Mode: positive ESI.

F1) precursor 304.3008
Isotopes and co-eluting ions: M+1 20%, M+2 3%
Tall, above 30% of base peak: 304.3005 [C21H38N+ precursor]
Medium, 5-30%: 212.2377 [C14H30N+ (loss of C7H8)], 182.1181, 91.0549 [C7H7+], 58.0660 [C3H8N+]
Short, below 5%: 111.1173 [C8H15+], 82.9456, 69.0707 [C5H9+]
Annotation: Benzododecinium, CCCCCCCCCCCC[N+](C)(C)Cc1ccccc1 or a close isomer (C21H38N, [M]+). Likely class: Benzene and substituted derivatives. Observed at 1573 s. CE 27.5.
Structure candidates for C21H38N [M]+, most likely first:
  Benzododecinium, CCCCCCCCCCCC[N+](C)(C)Cc1ccccc1: 99%
  none of these: 1%

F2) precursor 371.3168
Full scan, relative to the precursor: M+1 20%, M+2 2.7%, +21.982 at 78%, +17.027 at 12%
Tall, above 30% of base peak: 268.2641, 171.1021, 147.0656 [C6H11O4+], 129.0551 [C6H9O3+], 111.0446 [C6H7O2+], 101.0604 [C5H9O2+], 71.0864 [C5H11+]
Medium, 5-30%: 285.0101, 91.0581, 57.0708 [C4H9+]
Annotation: C22H42O4, [M+H]+: Di(2-ethylhexyl) adipate or an isomer (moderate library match). CCCCC(CC)COC(=O)CCCCC(=O)OCC(CC)CCCC. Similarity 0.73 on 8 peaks. Observed at 1574 s. CE 27.5.

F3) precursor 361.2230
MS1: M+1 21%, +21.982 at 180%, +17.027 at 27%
Tall, above 30% of base peak: 185.0813 [C9H13O4+], 129.0187 [C5H5O4+]
Medium, 5-30%: 245.1389, 157.0135 [C6H5O5+]
Short, below 5%: 57.0708 [C4H9+ (piece *CCCC)]
Annotation: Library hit: Tributyl citrate; C18H32O7; [M+H]+; CCCCOC(=O)CC(O)(CC(=O)OCCCC)C(=O)OCCCC. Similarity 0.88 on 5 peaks. Observed at 1574 s. CE 27.5.

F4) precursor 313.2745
Tall, above 30% of base peak: 149.0237, 91.0549 [C7H7+]
Medium, 5-30%: 313.2742 [C19H37O3+ precursor], 209.0813, 191.0706, 109.1018 [C8H13+], 95.0862 [C7H11+], 85.1019 [C6H13+], 71.0864 [C5H11+], 57.0708 [C4H9+]
Annotation: Composition C19H37O3+; not identified further. Possibly formed in the source. Observed at 1574 s. CE 27.5.

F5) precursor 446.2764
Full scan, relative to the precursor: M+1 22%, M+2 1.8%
Tall, above 30% of base peak: 229.1440 [C12H21O4+], 211.1334 [C12H19O3+], 201.1126 [C10H17O4+], 183.1020 [C10H15O3+], 147.0656 [C6H11O4+], 129.0551 [C6H9O3+], 111.0446 [C6H7O2+], 83.0863 [C6H11+]
Medium, 5-30%: 171.1020 [C9H15O3+], 101.0603 [C5H9O2+]
Annotation: Ion C22H40NO8+, likely [M+NH4]+ of C22H36O8; structure open. Observed at 1576 s. CE 27.5.
Structure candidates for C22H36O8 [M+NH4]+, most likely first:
  O=C1CCCCC(=O)OCCCCOC(=O)CCCCC(=O)OCCCCCCO1 (in silico): 9%
  CC1(C)COC(=O)CCCCC(=O)OCC(C)(C)COC(=O)CCCCC(=O)OC1: 4%
  O=C1CCCCCCC(=O)OCCCCOC(=O)CCCCC(=O)OCCCCO1 (in silico): 3%
  none of these: 84%

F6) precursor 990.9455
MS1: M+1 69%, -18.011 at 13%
Tall, above 30% of base peak: 717.6771 [C47H89O4+], 691.6613 [C45H87O4+], 577.5205 [C37H69O4+], 109.1017 [C8H13+], 97.1018 [C7H13+], 95.0862 [C7H11+], 85.1019 [C6H13+], 83.0863 [C6H11+], 81.0706 [C6H9+], 71.0864 [C5H11+]
Annotation: Level 3: TG 60:1 | C63H120O6 | [M+NH4]+. Only the total of carbons and double bonds is known. Observed at 1576 s. CE 27.5.

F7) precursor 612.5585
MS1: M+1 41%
Tall, above 30% of base peak: 577.5203 [C37H69O4+ (loss of H2O + NH3)], 339.2901 [C21H39O3+], 313.2744 [C19H37O3+], 95.0862 [C7H11+]
Medium, 5-30%: 109.1018 [C8H13+], 97.1018 [C7H13+], 83.0862 [C6H11+], 81.0707 [C6H9+], 71.0863 [C5H11+], 57.0708 [C4H9+]
Annotation: diacylglycerol; DG 16:0_18:1; C37H70O5; [M+NH4]+. Observed at 1576 s. CE 27.5.

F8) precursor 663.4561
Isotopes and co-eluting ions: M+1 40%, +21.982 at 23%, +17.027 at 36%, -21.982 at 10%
Tall, above 30% of base peak: 551.3300 [C34H48O4P+], 495.2672 [C30H40O4P+], 439.2044 [C26H32O4P+]
Medium, 5-30%: 607.3920, 555.3246, 383.1421 [C22H24O4P+], 57.0708
Short, below 5%: 611.3863, 55.0297
Annotation: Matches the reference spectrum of Tris(2,4-di-tert-butylphenyl)phosphate. Formula C42H63O4P, ion [M+H]+, structure CC(C)(C)c1ccc(OP(=O)(Oc2ccc(C(C)(C)C)cc2C(C)(C)C)Oc2ccc(C(C)(C)C)cc2C(C)(C)C)c(C(C)(C)C)c1. (Organic phosphoric acids and derivatives). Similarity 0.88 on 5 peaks. Observed at 1577 s. CE 27.5.

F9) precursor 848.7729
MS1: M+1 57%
Tall, above 30% of base peak: 577.5205 [C37H69O4+], 575.5048 [C37H67O4+], 549.4891 [C35H65O4+], 109.1017 [C8H13+], 97.1018 [C7H13+], 95.0862 [C7H11+], 83.0863 [C6H11+], 81.0706 [C6H9+]
Medium, 5-30%: 71.0863 [C5H11+], 69.0707 [C5H9+]
Annotation: Lipid: TG 50:2 (C53H98O6, [M+NH4]+). Only the total of carbons and double bonds is known. Observed at 1578 s. CE 27.5.

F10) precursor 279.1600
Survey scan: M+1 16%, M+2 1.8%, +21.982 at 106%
Tall, above 30% of base peak: 149.0237 [C8H5O3+]
Medium, 5-30%: 209.0813 [C11H13O4+ (loss of C5H10)], 191.0707 [C11H11O3+ (loss of C5H12O)], 167.0343 [C8H7O4+], 57.0708 [C4H9+]
Short, below 5%: 95.0862 [C7H11+], 81.0706 [C6H9+], 71.0864 [C5H11+]
Annotation: Ion C16H23O4+, likely [M+H]+ of C16H22O4; structure open. Observed at 1578 s. CE 27.5.
Structure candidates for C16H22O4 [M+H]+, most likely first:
  2-O-pentan-2-yl 1-O-propyl benzene-1,2-dicarboxylate, CCCOC(=O)c1ccccc1C(=O)OC(C)CCC: 6%
  Dibutyl phthalate, CCCCOC(=O)c1ccccc1C(=O)OCCCC: 4%
  Diisobutyl phthalate, CC(C)COC(=O)c1ccccc1C(=O)OCC(C)C: 3%
  none of these: 87%

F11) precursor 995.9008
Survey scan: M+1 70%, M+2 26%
Tall, above 30% of base peak: 995.9000 [C63H120NaO6+ precursor]
Medium, 5-30%: 739.6584, 717.6769, 713.6431, 691.6611 [C43H88NaO4+], 599.5023 [C37H68NaO4+], 577.5207, 95.0862 [C7H11+]
Short, below 5%: 109.1017 [C8H13+], 81.0706 [C6H9+]
Annotation: Tentative composition C63H120NaO6+. Observed at 1578 s. CE 27.5.

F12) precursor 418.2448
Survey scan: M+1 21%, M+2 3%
Tall, above 30% of base peak: 201.1126 [C10H17O4+], 129.0550 [C6H9O3+]
Medium, 5-30%: 401.2179 [C20H33O8+ (loss of NH3)], 255.1600 [C14H23O4+], 183.1020 [C10H15O3+], 171.1020 [C9H15O3+], 147.0655 [C6H11O4+], 111.0446 [C6H7O2+], 101.0604 [C5H9O2+], 96.9635
Annotation: Composition C20H36NO8+; not identified further. Observed at 1578 s. CE 27.5.

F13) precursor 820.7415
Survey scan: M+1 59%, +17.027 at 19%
Tall, above 30% of base peak: 575.5043, 549.4890 [C35H65O4+], 547.4734 [C35H63O4+], 521.4577 [C33H61O4+], 109.1018 [C8H13+], 95.0862 [C7H11+], 83.0863 [C6H11+], 81.0707 [C6H9+], 71.0864 [C5H11+], 57.0708 [C4H9+]
Annotation: Level 3: TG 48:2 | C51H94O6 | [M+NH4]+. Sum composition; the individual chains are not resolved. Observed at 1578 s. CE 27.5.

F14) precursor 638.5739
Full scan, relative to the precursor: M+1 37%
Tall, above 30% of base peak: 603.5361 [C39H71O4+ (loss of H2O + NH3)], 339.2901 [C21H39O3+]
Medium, 5-30%: 582.2479, 526.1863, 265.2532 [C18H33O+], 109.1017 [C8H13+], 95.0862 [C7H11+], 83.0862 [C6H11+], 81.0706 [C6H9+], 69.0707 [C5H9+]
Annotation: [M+NH4]+ of DG 18:1_18:1, C39H72O5 (rule-based lipid annotation). Double-bond positions are not determined. Observed at 1580 s. CE 27.5.

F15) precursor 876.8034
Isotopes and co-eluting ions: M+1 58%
Tall, above 30% of base peak: 603.5359 [C39H71O4+], 577.5204 [C37H69O4+], 95.0862 [C7H11+], 81.0706 [C6H9+]
Medium, 5-30%: 265.2531 [C18H33O+], 121.1016, 109.1017 [C8H13+], 97.1018 [C7H13+], 83.0862 [C6H11+], 69.0707 [C5H9+]
Annotation: [M+NH4]+ of TG 52:2, C55H102O6 (rule-based lipid annotation). Only the total of carbons and double bonds is known. Observed at 1581 s. CE 27.5.

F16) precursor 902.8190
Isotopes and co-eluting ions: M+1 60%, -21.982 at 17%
Tall, above 30% of base peak: 603.5361 [C39H71O4+], 95.0862 [C7H11+]
Medium, 5-30%: 265.2531 [C18H33O+], 135.1172, 121.1016, 109.1017 [C8H13+], 97.1018 [C7H13+], 83.0863 [C6H11+], 81.0707 [C6H9+], 69.0707 [C5H9+]
Annotation: Level 3: TG 54:3 | C57H104O6 | [M+NH4]+. Sum composition; the individual chains are not resolved. Observed at 1581 s. CE 27.5.

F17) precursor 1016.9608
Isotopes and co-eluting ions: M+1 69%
Tall, above 30% of base peak: 717.6769, 603.5360 [C39H71O4+], 95.0862 [C7H11+], 81.0706 [C6H9+]
Medium, 5-30%: 265.2531 [C18H33O+], 135.1172, 121.1017, 109.1017 [C8H13+], 97.1018 [C7H13+], 83.0862 [C6H11+]
Annotation: Level 3: TG 62:2 | C65H122O6 | [M+NH4]+. Only the total of carbons and double bonds is known. Observed at 1581 s. CE 27.5.

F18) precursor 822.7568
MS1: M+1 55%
Tall, above 30% of base peak: 577.5204 [C37H69O4+], 549.4891 [C35H65O4+], 523.4734 [C33H63O4+], 109.1017 [C8H13+], 95.0862 [C7H11+], 83.0863 [C6H11+], 81.0707 [C6H9+], 71.0864 [C5H11+], 57.0711 [C4H9+]
Medium, 5-30%: 85.1019 [C6H13+]
Annotation: triacylglycerol; TG 48:1; C51H96O6; [M+NH4]+. Observed at 1581 s. CE 27.5.

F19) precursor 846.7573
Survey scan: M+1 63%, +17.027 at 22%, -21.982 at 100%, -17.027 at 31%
Tall, above 30% of base peak: 575.5046 [C37H67O4+], 573.4893 [C37H65O4+], 549.4893 [C35H65O4+], 547.4734 [C35H63O4+], 121.1017, 109.1017 [C8H13+], 97.1018 [C7H13+], 95.0862 [C7H11+], 83.0863 [C6H11+], 81.0706 [C6H9+]
Annotation: triacylglycerol; TG 50:3; C53H96O6; [M+NH4]+. Observed at 1582 s. CE 27.5.

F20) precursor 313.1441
Tall, above 30% of base peak: 149.0237 [C8H5O3+], 91.0549 [C7H7+]
Medium, 5-30%: 209.0812 [C11H13O4+], 191.0706 [C11H11O3+], 95.0862 [C7H11+], 71.0864 [C5H11+], 57.0708 [C4H9+]
Short, below 5%: 85.1019 [C6H13+], 81.0707 [C6H9+], 59.0501 [C3H7O+]
Annotation: Benzyl butyl phthalate, CCCCOC(=O)c1ccccc1C(=O)OCc1ccccc1 or a close isomer (C19H20O4, [M+H]+). Likely class: Benzene and substituted derivatives. Observed at 1584 s. CE 27.5.
Structure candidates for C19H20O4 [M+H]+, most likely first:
  Benzyl butyl phthalate, CCCCOC(=O)c1ccccc1C(=O)OCc1ccccc1: 90%
  none of these: 10%

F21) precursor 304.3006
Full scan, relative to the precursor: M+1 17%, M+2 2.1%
Tall, above 30% of base peak: 304.3006 [C21H38N+ precursor]
Medium, 5-30%: 212.2377 [C14H30N+ (loss of C7H8)], 182.1181, 91.0549 [C7H7+], 58.0661 [C3H8N+]
Short, below 5%: 111.1174 [C8H15+], 96.9630, 82.9457, 69.0707 [C5H9+]
Annotation: Benzododecinium, CCCCCCCCCCCC[N+](C)(C)Cc1ccccc1 or a close isomer (C21H38N, [M]+). Likely class: Benzene and substituted derivatives. Observed at 1584 s. CE 27.5.
Structure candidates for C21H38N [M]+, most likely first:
  Benzododecinium, CCCCCCCCCCCC[N+](C)(C)Cc1ccccc1: 99%
  none of these: 1%

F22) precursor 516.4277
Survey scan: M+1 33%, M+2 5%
Tall, above 30% of base peak: 355.2850 [C21H39O4+], 327.2537 [C19H35O4+], 127.1122 [C8H15O+], 57.0708 [C4H9+]
Medium, 5-30%: 158.9644, 155.1433 [C10H19O+], 145.1227 [C8H17O2+], 109.1017 [C8H13+], 90.9773, 71.0863 [C5H11+]
Annotation: Ion C29H58NO6+, likely [M+NH4]+ of C29H54O6; structure open. Likely class: Glycerolipids. Observed at 1584 s. CE 27.5.

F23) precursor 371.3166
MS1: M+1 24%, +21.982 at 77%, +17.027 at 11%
Tall, above 30% of base peak: 268.2641, 147.0656 [C6H11O4+], 129.0551 [C6H9O3+], 111.0446 [C6H7O2+], 101.0603 [C5H9O2+], 71.0864 [C5H11+], 57.0708 [C4H9+]
Medium, 5-30%: 329.0846, 171.1020, 91.0581
Annotation: C22H42O4, [M+H]+: Di(2-ethylhexyl) adipate or an isomer (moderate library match). CCCCC(CC)COC(=O)CCCCC(=O)OCC(CC)CCCC. Class: Lipids and lipid-like molecules > Fatty Acyls. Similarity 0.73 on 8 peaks. Observed at 1584 s. CE 27.5.

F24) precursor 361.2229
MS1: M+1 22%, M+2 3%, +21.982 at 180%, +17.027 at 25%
Tall, above 30% of base peak: 185.0813 [C9H13O4+], 129.0187 [C5H5O4+]
Medium, 5-30%: 245.1390, 157.0136 [C6H5O5+], 96.9645
Short, below 5%: 57.0708 [C4H9+ (piece *CCCC)]
Annotation: C18H32O7, seen as [M+H]+. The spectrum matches Tributyl citrate, CCCCOC(=O)CC(O)(CC(=O)OCCCC)C(=O)OCCCC (MSI level 2). Isomers are not excluded. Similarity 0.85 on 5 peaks. Observed at 1585 s. CE 27.5.

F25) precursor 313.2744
Tall, above 30% of base peak: 149.0237, 91.0549 [C7H7+]
Medium, 5-30%: 313.2744 [C19H37O3+ precursor], 209.0813, 191.0708, 95.0862 [C7H11+], 85.1019 [C6H13+], 71.0864 [C5H11+], 59.0501 [C3H7O+], 57.0708 [C4H9+]
Annotation: Composition C19H37O3+; not identified further. Possibly formed in the source. Observed at 1585 s. CE 27.5.

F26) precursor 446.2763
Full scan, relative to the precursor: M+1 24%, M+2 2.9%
Tall, above 30% of base peak: 229.1440 [C12H21O4+], 211.1335 [C12H19O3+], 201.1127 [C10H17O4+], 183.1022 [C10H15O3+], 147.0656 [C6H11O4+], 129.0551 [C6H9O3+], 111.0447 [C6H7O2+], 83.0863 [C6H11+]
Medium, 5-30%: 171.1021 [C9H15O3+], 101.0604 [C5H9O2+]
Annotation: Ion C22H40NO8+, likely [M+NH4]+ of C22H36O8; structure open. Observed at 1586 s. CE 27.5.
Structure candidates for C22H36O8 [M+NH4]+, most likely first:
  O=C1CCCCC(=O)OCCCCOC(=O)CCCCC(=O)OCCCCCCO1 (in silico): 9%
  CC1(C)COC(=O)CCCCC(=O)OCC(C)(C)COC(=O)CCCCC(=O)OC1: 4%
  O=C1CCCCCCC(=O)OCCCCOC(=O)CCCCC(=O)OCCCCO1 (in silico): 3%
  none of these: 84%

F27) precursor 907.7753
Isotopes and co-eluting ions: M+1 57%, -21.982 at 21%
Tall, above 30% of base peak: 907.7737 [C57H104NaO6+ precursor], 625.5179 [C39H70NaO4+]
Medium, 5-30%: 606.5553, 605.5508 [C37H74NaO4+], 603.5358 [C37H72NaO4+], 109.1018 [C8H13+], 97.1019 [C7H13+], 95.0862 [C7H11+], 83.0863 [C6H11+], 81.0706 [C6H9+]
Annotation: Tentative composition C57H104NaO6+. Observed at 1587 s. CE 27.5.

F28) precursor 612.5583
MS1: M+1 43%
Tall, above 30% of base peak: 577.5202 [C37H69O4+ (loss of H2O + NH3)], 339.2902 [C21H39O3+], 313.2745 [C19H37O3+], 95.0862 [C7H11+]
Medium, 5-30%: 109.1017 [C8H13+], 97.1019 [C7H13+], 83.0863 [C6H11+], 81.0707 [C6H9+], 71.0864 [C5H11+], 57.0708 [C4H9+]
Annotation: Fragments are those of a diacylglycerol. Mass fits DG 16:0_18:1, C37H70O5, as [M+NH4]+. Observed at 1587 s. CE 27.5.

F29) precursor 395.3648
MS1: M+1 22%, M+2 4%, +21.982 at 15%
Tall, above 30% of base peak: 395.3643 [C24H47N2O2+ precursor], 377.3535 [C24H45N2O+ (loss of H2O)], 197.2018 [C12H25N2+]
Short, below 5%: 180.1752 [C12H22N+], 133.0864, 96.9637, 89.0604
Annotation: Tentative composition C24H47N2O2+. Observed at 1588 s. CE 27.5.

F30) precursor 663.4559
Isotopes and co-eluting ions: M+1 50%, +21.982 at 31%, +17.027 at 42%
Tall, above 30% of base peak: 551.3300 [C34H48O4P+], 495.2673 [C30H40O4P+]
Medium, 5-30%: 611.3867, 607.3926 [C38H56O4P+ (loss of C4H8)], 555.3248, 439.2045 [C26H32O4P+], 383.1411
Short, below 5%: 55.0297
Annotation: [M+H]+, C42H63O4P, CC(C)(C)c1cc(C(C)(C)C)ccc1OP(=O)(Oc1ccc(C(C)(C)C)cc1C(C)(C)C)Oc1ccc(C(C)(C)C)cc1C(C)(C)C, Tris(2,4-di-tert-butylphenyl)phosphate [level 2] Regioisomers cannot be ruled out by MS2. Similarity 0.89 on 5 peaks. Observed at 1588 s. CE 27.5.

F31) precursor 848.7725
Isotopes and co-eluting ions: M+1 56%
Tall, above 30% of base peak: 577.5203 [C37H69O4+], 575.5046 [C37H67O4+], 549.4890 [C35H65O4+], 109.1017 [C8H13+], 95.0862 [C7H11+], 83.0863 [C6H11+], 81.0706 [C6H9+]
Medium, 5-30%: 97.1018 [C7H13+], 71.0863 [C5H11+], 69.0707 [C5H9+]
Annotation: [M+NH4]+ of TG 50:2, C53H98O6 (rule-based lipid annotation). Only the total of carbons and double bonds is known. Observed at 1589 s. CE 27.5.

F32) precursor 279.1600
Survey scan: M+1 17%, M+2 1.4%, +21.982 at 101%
Tall, above 30% of base peak: 149.0237 [C8H5O3+]
Medium, 5-30%: 209.0813 [C11H13O4+ (loss of C5H10)], 191.0707 [C11H11O3+ (loss of C5H12O)], 167.0343 [C8H7O4+], 71.0864 [C5H11+], 57.0708 [C4H9+]
Short, below 5%: 95.0862 [C7H11+], 81.0707 [C6H9+]
Annotation: Ion C16H23O4+, likely [M+H]+ of C16H22O4; structure open. Likely class: Benzene and substituted derivatives. Observed at 1589 s. CE 27.5.
Structure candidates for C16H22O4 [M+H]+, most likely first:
  2-O-pentan-2-yl 1-O-propyl benzene-1,2-dicarboxylate, CCCOC(=O)c1ccccc1C(=O)OC(C)CCC: 6%
  Dibutyl phthalate, CCCCOC(=O)c1ccccc1C(=O)OCCCC: 4%
  Diisobutyl phthalate, CC(C)COC(=O)c1ccccc1C(=O)OCC(C)C: 3%
  none of these: 87%

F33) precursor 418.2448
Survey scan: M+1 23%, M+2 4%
Tall, above 30% of base peak: 201.1126 [C10H17O4+], 147.0655 [C6H11O4+], 129.0550 [C6H9O3+]
Medium, 5-30%: 401.2175, 255.1596 [C14H23O4+], 183.1021 [C10H15O3+], 171.1019 [C9H15O3+], 111.0446 [C6H7O2+], 101.0603 [C5H9O2+], 96.9629
Annotation: Composition C20H36NO8+; not identified further. Observed at 1589 s. CE 27.5.

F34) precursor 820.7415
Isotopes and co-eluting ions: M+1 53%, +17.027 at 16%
Tall, above 30% of base peak: 575.5045, 549.4892 [C35H65O4+], 547.4732 [C35H63O4+], 523.4734 [C33H63O4+], 521.4576 [C33H61O4+], 109.1017 [C8H13+], 97.1018 [C7H13+], 95.0861 [C7H11+], 83.0862 [C6H11+], 81.0706 [C6H9+]
Annotation: triacylglycerol; TG 48:2; C51H94O6; [M+NH4]+. Observed at 1589 s. CE 27.5.

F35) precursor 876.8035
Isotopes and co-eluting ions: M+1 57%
Tall, above 30% of base peak: 603.5358, 577.5203 [C37H69O4+], 95.0862 [C7H11+]
Medium, 5-30%: 265.2531 [C18H33O+], 121.1016, 109.1017 [C8H13+], 97.1018 [C7H13+], 83.0862 [C6H11+], 81.0706 [C6H9+], 69.0707 [C5H9+]
Annotation: Level 3: TG 52:2 | C55H102O6 | [M+NH4]+. Observed at 1592 s. CE 27.5.

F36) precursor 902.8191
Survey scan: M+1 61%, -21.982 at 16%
Tall, above 30% of base peak: 603.5361 [C39H71O4+], 95.0862 [C7H11+]
Medium, 5-30%: 265.2532 [C18H33O+], 135.1172, 121.1016, 109.1017 [C8H13+], 97.1018 [C7H13+], 83.0863 [C6H11+], 81.0706 [C6H9+], 69.0707 [C5H9+]
Annotation: triacylglycerol; TG 54:3; C57H104O6; [M+NH4]+. Observed at 1592 s. CE 27.5.

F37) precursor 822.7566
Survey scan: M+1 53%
Tall, above 30% of base peak: 577.5203 [C37H69O4+], 549.4891 [C35H65O4+], 523.4734 [C33H63O4+], 109.1017 [C8H13+], 95.0862 [C7H11+], 83.0863 [C6H11+], 81.0706 [C6H9+], 71.0864 [C5H11+], 57.0708 [C4H9+]
Medium, 5-30%: 85.1019 [C6H13+]
Annotation: Lipid: TG 48:1 (C51H96O6, [M+NH4]+). Observed at 1592 s. CE 27.5.

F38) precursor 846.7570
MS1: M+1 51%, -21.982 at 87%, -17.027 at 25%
Tall, above 30% of base peak: 575.5051 [C37H67O4+], 549.4891 [C35H65O4+], 547.4735 [C35H63O4+], 121.1017, 109.1018 [C8H13+], 97.1019 [C7H13+], 95.0862 [C7H11+], 83.0863 [C6H11+], 81.0706 [C6H9+], 67.0551 [C5H7+]
Annotation: Level 3: TG 50:3 | C53H96O6 | [M+NH4]+. Only the total of carbons and double bonds is known. Observed at 1593 s. CE 27.5.

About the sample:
Organism: Homo sapiens
Acquired on: Thermo Q Exactive Orbitrap
Study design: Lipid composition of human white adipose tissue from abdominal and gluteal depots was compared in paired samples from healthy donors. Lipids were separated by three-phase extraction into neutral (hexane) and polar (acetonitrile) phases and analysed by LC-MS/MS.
Run details: extract: hexane phase (neutral lipids); material: adipose tissue; clinical group: healthy; extraction phase: HEX; sample source: Abdominal WAT
Dataset: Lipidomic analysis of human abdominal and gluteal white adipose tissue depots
